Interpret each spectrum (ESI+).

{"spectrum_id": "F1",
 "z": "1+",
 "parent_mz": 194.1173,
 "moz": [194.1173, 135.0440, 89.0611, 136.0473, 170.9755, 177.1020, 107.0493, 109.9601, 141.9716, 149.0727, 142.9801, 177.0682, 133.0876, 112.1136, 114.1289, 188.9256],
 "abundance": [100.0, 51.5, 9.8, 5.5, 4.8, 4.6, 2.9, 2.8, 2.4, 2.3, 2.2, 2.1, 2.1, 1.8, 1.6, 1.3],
 "ann": ["precursor", "C8H7O2+", "", "", "", "", "C7H7O+", "", "", "", "", "", "", "", "", ""]}
The ion is C11H16NO2+. Elutes at 85 s.

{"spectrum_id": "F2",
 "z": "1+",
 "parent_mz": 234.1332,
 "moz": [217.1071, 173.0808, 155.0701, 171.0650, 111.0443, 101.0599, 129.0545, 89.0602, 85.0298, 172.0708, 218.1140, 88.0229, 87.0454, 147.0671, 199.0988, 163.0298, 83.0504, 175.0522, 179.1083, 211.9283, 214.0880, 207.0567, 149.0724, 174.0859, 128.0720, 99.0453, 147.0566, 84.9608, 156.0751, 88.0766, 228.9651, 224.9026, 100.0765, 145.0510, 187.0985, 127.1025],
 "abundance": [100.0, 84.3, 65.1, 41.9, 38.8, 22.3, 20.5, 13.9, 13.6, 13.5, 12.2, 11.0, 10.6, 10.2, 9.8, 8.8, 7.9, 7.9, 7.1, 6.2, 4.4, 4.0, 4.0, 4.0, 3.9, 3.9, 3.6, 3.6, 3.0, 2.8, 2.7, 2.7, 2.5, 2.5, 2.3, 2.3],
 "ann": ["C10H17O5+", "C8H13O4+", "", "C8H11O4+", "C6H7O2+", "C5H9O2+", "C6H9O3+", "C4H9O2+", "", "", "", "", "", "", "", "", "", "", "", "", "", "", "", "", "", "", "", "", "", "", "", "", "", "", "", ""]}
Ion formula probably C10H20NO5+. Elutes at 86 s.

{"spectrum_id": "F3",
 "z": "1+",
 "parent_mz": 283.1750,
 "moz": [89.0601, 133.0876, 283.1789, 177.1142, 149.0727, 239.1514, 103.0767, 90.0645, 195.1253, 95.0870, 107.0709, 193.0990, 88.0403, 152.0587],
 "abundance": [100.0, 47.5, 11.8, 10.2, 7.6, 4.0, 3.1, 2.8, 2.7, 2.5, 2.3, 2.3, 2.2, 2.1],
 "ann": ["C4H9O2+", "", "precursor", "", "", "", "", "", "", "", "", "", "", ""]}
[M+H]+, C12H26O7, C(COCCOCCOCCOCCO)OCCO, Hexaethylene glycol [level 2]. Elutes at 87 s.

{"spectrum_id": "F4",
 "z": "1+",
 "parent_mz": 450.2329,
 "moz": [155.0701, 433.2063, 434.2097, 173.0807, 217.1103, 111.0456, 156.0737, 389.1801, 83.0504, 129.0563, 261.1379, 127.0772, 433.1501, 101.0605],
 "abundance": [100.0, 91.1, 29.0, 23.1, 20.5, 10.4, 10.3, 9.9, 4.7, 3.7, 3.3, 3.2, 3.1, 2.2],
 "ann": ["", "C20H33O10+", "", "C8H13O4+", "C13H15NO2+•", "", "", "C18H29O9+", "", "", "", "", "", ""]}
The ion is C20H36NO10+. Likely class: Carboxylic acids and derivatives. Elutes at 88 s.

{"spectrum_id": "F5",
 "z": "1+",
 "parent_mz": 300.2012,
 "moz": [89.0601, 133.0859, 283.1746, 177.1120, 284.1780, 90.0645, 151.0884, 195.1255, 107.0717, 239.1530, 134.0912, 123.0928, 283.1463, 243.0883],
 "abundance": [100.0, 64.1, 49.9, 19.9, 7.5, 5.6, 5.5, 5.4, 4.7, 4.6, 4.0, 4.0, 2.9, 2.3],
 "ann": ["C4H9O2+", "", "C12H27O7+", "", "", "", "", "", "", "", "", "", "", ""]}
C12H26O7, seen as [M+NH4]+; assigned to Hexaethylene glycol, OCCOCCOCCOCCOCCOCCO. Elutes at 90 s.
Chance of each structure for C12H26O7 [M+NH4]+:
Hexaethylene glycol, OCCOCCOCCOCCOCCOCCO, p=0.93
other, p=0.07

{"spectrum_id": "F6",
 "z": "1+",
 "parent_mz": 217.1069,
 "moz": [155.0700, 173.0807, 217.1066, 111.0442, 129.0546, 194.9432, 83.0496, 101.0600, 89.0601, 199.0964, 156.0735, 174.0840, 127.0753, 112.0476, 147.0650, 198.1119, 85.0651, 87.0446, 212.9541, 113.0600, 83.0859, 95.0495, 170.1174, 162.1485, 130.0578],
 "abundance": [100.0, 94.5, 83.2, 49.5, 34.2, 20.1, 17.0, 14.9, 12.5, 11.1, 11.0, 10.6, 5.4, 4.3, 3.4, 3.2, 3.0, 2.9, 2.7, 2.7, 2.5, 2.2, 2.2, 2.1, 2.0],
 "ann": ["", "C8H13O4+", "precursor", "C6H7O2+", "C6H9O3+", "", "C5H7O+", "C5H9O2+", "C4H9O2+", "C10H15O4+", "", "", "C7H11O2+", "", "", "", "", "", "", "", "", "", "", "", ""]}
The ion is C10H17O5+. Elutes at 90 s.

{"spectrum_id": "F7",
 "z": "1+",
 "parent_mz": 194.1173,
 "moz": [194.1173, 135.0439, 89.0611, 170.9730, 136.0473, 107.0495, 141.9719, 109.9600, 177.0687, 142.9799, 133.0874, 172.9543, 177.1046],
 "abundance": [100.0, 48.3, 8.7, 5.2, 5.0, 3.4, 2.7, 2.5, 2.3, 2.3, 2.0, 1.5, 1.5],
 "ann": ["precursor", "C8H7O2+", "", "", "", "C7H7O+", "", "", "", "", "", "", ""]}
The ion is C11H16NO2+. Elutes at 91 s.

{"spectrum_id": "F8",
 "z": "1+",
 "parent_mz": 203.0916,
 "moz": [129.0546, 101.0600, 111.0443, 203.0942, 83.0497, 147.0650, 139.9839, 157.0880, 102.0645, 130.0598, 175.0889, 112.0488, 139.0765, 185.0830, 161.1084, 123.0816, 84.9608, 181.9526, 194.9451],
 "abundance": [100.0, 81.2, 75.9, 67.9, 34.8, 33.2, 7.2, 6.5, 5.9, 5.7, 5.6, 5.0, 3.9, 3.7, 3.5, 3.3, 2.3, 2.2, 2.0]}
Not annotated. Elutes at 93 s.

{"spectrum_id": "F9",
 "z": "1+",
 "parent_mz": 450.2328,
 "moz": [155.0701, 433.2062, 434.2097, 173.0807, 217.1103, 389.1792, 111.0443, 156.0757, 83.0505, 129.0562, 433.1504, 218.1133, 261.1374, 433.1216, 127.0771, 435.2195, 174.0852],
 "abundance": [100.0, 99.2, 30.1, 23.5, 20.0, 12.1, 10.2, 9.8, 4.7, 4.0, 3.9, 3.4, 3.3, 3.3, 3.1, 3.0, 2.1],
 "ann": ["", "C20H33O10+", "", "C8H13O4+", "C13H15NO2+•", "", "C6H7O2+", "", "", "", "", "", "", "", "", "", ""]}
The ion is C20H36NO10+. Elutes at 94 s.

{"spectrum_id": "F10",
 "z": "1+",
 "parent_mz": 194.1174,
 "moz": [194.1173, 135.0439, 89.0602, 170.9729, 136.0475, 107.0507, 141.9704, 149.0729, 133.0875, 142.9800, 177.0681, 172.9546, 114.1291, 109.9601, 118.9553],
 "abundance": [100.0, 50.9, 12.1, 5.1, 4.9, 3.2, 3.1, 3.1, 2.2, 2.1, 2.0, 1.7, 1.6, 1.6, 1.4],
 "ann": ["precursor", "C8H7O2+", "", "", "", "", "", "", "", "", "", "", "", "", ""]}
The ion is C11H16NO2+. Elutes at 97 s.

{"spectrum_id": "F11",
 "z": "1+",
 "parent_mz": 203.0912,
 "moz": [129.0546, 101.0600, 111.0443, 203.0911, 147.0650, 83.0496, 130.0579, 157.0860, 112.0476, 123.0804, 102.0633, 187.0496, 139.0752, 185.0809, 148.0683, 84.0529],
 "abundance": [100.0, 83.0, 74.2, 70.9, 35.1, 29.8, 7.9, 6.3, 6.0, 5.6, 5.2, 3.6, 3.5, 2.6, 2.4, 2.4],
 "ann": ["C6H9O3+", "C5H9O2+", "C6H7O2+", "precursor", "C6H11O4+", "C5H7O+", "", "C8H13O3+", "", "C8H11O+", "", "", "", "", "", ""]}
C9H15O5+; most likely C9H14O5 as [M+H]+. No structure assigned. Elutes at 99 s.
Chance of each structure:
6-(2,3-dihydroxypropoxy)-6-oxohexanoic acid, O=C(O)CCCCC(=O)OCC(O)CO as [M+H-H2O]+, p=0.09
6-(oxiran-2-ylmethoxy)-6-oxohexanoic acid, O=C(O)CCCCC(=O)OCC1CO1 as [M+H]+, p=0.03
O=C1CCCCC(=O)OCC(O)CO1 as [M+H]+ (in silico), p=0.03
other, p=0.85

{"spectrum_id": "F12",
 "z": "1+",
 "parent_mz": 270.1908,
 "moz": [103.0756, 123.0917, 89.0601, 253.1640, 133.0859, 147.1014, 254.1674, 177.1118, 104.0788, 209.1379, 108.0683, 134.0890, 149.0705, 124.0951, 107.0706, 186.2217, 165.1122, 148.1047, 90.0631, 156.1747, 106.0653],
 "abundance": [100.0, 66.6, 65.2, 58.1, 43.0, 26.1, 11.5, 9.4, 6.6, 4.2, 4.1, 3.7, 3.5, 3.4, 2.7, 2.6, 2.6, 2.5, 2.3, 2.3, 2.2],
 "ann": ["C5H11O2+", "", "C4H9O2+", "C11H25O6+", "", "C7H15O3+", "", "C8H17O4+", "", "C9H21O5+", "", "", "", "", "", "", "", "", "", "", ""]}
C11H24O6, seen as [M+NH4]+; assigned to 2,5,8,11,14-Pentaoxahexadecan-16-ol, COCCOCCOCCOCCOCCO. Likely class: Organooxygen compounds. Elutes at 100 s.
Chance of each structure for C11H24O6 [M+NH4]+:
2,5,8,11,14-Pentaoxahexadecan-16-ol, COCCOCCOCCOCCOCCO, p=0.91
other, p=0.09

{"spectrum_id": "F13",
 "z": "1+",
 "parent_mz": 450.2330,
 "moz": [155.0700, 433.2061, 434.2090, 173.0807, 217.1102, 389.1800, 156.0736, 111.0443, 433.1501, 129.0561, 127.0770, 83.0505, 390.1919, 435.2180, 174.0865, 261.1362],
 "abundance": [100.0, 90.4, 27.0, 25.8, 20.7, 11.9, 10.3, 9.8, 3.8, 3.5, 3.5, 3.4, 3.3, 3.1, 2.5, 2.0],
 "ann": ["", "C20H33O10+", "", "C8H13O4+", "C13H15NO2+•", "C18H29O9+", "", "C6H7O2+", "", "", "", "", "", "", "", ""]}
The ion is C20H36NO10+. Likely class: Carboxylic acids and derivatives. Elutes at 100 s.

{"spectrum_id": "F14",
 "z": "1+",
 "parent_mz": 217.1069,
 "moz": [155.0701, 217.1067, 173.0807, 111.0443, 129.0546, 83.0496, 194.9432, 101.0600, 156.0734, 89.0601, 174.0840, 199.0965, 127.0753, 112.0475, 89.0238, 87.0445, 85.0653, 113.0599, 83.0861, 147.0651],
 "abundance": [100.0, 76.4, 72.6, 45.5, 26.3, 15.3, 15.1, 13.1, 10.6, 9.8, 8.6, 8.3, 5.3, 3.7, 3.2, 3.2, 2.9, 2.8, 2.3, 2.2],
 "ann": ["", "precursor", "C8H13O4+", "C6H7O2+", "C6H9O3+", "C5H7O+", "", "C5H9O2+", "", "C4H9O2+", "", "C10H15O4+", "C7H11O2+", "", "", "", "", "", "", ""]}
The ion is C10H17O5+. Elutes at 102 s.

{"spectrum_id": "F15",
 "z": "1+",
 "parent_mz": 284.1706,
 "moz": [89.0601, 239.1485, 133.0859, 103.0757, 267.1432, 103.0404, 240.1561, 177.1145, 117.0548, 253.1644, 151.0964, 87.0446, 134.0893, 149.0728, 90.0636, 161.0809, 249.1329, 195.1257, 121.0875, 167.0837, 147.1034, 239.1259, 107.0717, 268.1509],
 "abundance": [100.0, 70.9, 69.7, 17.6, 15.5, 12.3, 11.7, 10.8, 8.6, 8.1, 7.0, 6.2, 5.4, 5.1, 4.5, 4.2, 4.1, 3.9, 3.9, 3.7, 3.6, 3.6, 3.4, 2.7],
 "ann": ["C4H9O2+", "C10H23O6+", "", "C5H11O2+", "C11H23O7+", "", "", "", "C5H9O3+", "", "C6H15O4+", "C4H7O2+", "", "", "", "", "C11H21O6+", "", "", "", "", "", "", ""]}
C11H26NO7+; most likely C11H22O7 as [M+NH4]+. No structure assigned. Elutes at 103 s.
Chance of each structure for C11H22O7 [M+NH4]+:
O=COCCOCCOCCOCCOCCO (in silico), p=0.18
other, p=0.82

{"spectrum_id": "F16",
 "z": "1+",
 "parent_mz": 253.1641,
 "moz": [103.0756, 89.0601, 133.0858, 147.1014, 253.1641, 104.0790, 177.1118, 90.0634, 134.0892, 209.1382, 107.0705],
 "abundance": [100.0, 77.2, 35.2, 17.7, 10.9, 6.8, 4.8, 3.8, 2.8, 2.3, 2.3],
 "ann": ["C5H11O2+", "C4H9O2+", "", "C7H15O3+", "precursor", "", "C8H17O4+", "", "", "", ""]}
The ion is C11H25O6+. Likely class: Organooxygen compounds. Elutes at 105 s.

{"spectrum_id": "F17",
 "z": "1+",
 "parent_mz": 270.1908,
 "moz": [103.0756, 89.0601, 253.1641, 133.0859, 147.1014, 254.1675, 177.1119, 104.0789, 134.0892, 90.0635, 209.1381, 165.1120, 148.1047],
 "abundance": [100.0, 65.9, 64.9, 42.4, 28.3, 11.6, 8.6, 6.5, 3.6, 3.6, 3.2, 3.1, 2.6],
 "ann": ["C5H11O2+", "C4H9O2+", "C11H25O6+", "", "C7H15O3+", "", "C8H17O4+", "", "", "", "", "", ""]}
C11H24O6, seen as [M+NH4]+; assigned to 2,5,8,11,14-Pentaoxahexadecan-16-ol, COCCOCCOCCOCCOCCO. Likely class: Organooxygen compounds. Elutes at 105 s.
Chance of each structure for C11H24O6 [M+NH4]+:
2,5,8,11,14-Pentaoxahexadecan-16-ol, COCCOCCOCCOCCOCCO, p=0.95
other, p=0.05

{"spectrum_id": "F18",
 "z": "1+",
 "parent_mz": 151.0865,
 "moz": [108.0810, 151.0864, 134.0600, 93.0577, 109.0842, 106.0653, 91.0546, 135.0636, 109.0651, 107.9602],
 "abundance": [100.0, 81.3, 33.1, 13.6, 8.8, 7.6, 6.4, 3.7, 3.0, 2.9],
 "ann": ["C7H10N+", "precursor", "C8H8NO+", "C6H7N+•", "", "C7H8N+", "C7H7+", "", "", ""]}
C8H11N2O+; most likely C8H10N2O as [M+H]+. No structure assigned. Likely class: Benzene and substituted derivatives. Elutes at 106 s.
Chance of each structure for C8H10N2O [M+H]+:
(4-methylphenyl)urea, Cc1ccc(NC(N)=O)cc1, p=0.16
(3-methylphenyl)urea, Cc1cccc(NC(N)=O)c1, p=0.05
(2-methylphenyl)urea, Cc1ccccc1NC(N)=O, p=0.05
other, p=0.74

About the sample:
Organism: Homo sapiens
Instrument: Q Exactive
Study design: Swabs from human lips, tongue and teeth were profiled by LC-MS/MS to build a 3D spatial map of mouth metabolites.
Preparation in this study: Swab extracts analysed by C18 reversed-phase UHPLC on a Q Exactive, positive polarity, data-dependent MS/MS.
Material: mouth swab
Method: C18 RP-UHPLC, Q Exactive, positive mode
Study: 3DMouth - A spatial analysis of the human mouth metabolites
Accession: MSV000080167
